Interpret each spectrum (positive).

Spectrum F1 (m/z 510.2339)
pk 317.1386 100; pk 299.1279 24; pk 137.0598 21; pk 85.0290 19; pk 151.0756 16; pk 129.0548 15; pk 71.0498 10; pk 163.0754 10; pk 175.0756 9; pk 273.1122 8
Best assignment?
[M+NH4]+ of C25H32O10. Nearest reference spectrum Massonianoside B, COc1cc(C2Oc3c(O)cc(CCCO)cc3C2CO)ccc1OC1OC(C)C(O)C(O)C1O; the fit is partial, so an isomer is as likely. Class: 2-arylbenzofuran flavonoids. Eluted at 249 s.
Peak formulas, by exact mass: 71.0498 C4H7O+; 85.0290 C4H5O2+; 129.0548 C6H9O3+; 137.0598 C8H9O2+; 151.0756 C9H11O2+; 163.0754 C10H11O2+; 175.0756 C11H11O2+; 273.1122 C16H17O4+; 299.1279 C18H19O4+; 317.1386 C18H21O5+

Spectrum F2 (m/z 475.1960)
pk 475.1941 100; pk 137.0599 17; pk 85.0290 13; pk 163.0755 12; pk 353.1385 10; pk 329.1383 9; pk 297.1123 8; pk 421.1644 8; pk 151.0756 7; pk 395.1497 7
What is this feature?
Tentative composition C25H31O9+. Eluted at 250 s.
Peak formulas, by exact mass: 85.0290 C4H5O2+; 137.0599 C8H9O2+; 151.0756 C9H11O2+; 163.0755 C10H11O2+; 297.1123 C18H17O4+; 329.1383 C19H21O5+; 353.1385 C21H21O5+; 395.1497 C23H23O6+; 421.1644 C25H25O6+; 475.1941 precursor

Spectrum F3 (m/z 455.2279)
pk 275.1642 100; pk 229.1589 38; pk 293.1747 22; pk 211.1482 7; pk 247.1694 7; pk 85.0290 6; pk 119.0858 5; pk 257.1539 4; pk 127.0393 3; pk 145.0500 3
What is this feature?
Ion C23H35O9+, likely [M+H]+ of C23H34O9; structure open. Eluted at 252 s.
Peak formulas, by exact mass: 85.0290 C4H5O2+; 119.0858 C9H11+; 211.1482 C16H19+; 229.1589 C16H21O+; 247.1694 C16H23O2+; 275.1642 C17H23O3+; 293.1747 C17H25O4+

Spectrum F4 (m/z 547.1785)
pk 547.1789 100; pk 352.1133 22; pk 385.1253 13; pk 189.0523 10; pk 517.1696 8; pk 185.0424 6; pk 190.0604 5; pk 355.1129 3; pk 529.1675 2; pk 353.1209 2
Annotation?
Ion C25H32NaO12+, likely [M+Na]+ of C25H32O12; structure open. Eluted at 257 s.
Peak formulas, by exact mass: 185.0424 C6H10NaO5+; 189.0523 C9H10NaO3+; 190.0604 C9H11NaO3+•; 352.1133 C15H21NaO8+•; 353.1209 C15H22NaO8+; 385.1253 C19H22NaO7+; 517.1696 C24H30NaO11+; 529.1675 C25H30NaO11+; 547.1789 precursor
Candidates for C25H32O12 [M+Na]+, with the chance of each: COc1cc(C(=O)C(CO)Oc2ccc(CCCO)cc2OC2OC(CO)C(O)C(O)C2O)ccc1O (in silico) (17%); none of these (83%)

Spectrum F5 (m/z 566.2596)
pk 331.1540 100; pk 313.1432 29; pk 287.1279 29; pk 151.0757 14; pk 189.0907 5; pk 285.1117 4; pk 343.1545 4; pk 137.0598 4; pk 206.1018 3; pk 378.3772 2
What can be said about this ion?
Ion C28H40NO11+, likely [M+NH4]+ of C28H36O11; structure open. Class: 2-arylbenzofuran flavonoids. Eluted at 263 s.
Peak formulas, by exact mass: 151.0757 C9H11O2+; 189.0907 C12H13O2+; 285.1117 C17H17O4+; 287.1279 C17H19O4+; 313.1432 C19H21O4+; 331.1540 C19H23O5+
Candidates for C28H36O11 [M+NH4]+, with the chance of each: COc1cc(C2Oc3c(OC)cc(CCCO)cc3C2COC2OC(C)C(O)C(OC(C)=O)C2O)ccc1O (in silico) (11%); none of these (89%)

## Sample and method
Organism or sample type: Pinus banksiana
Mass spectrometer: Orbitrap Fusion
Study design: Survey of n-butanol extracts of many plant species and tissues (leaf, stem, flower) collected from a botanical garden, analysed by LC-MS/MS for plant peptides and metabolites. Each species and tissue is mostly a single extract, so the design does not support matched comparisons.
Material: flower
Setting: botanical garden, adult live plants
Study: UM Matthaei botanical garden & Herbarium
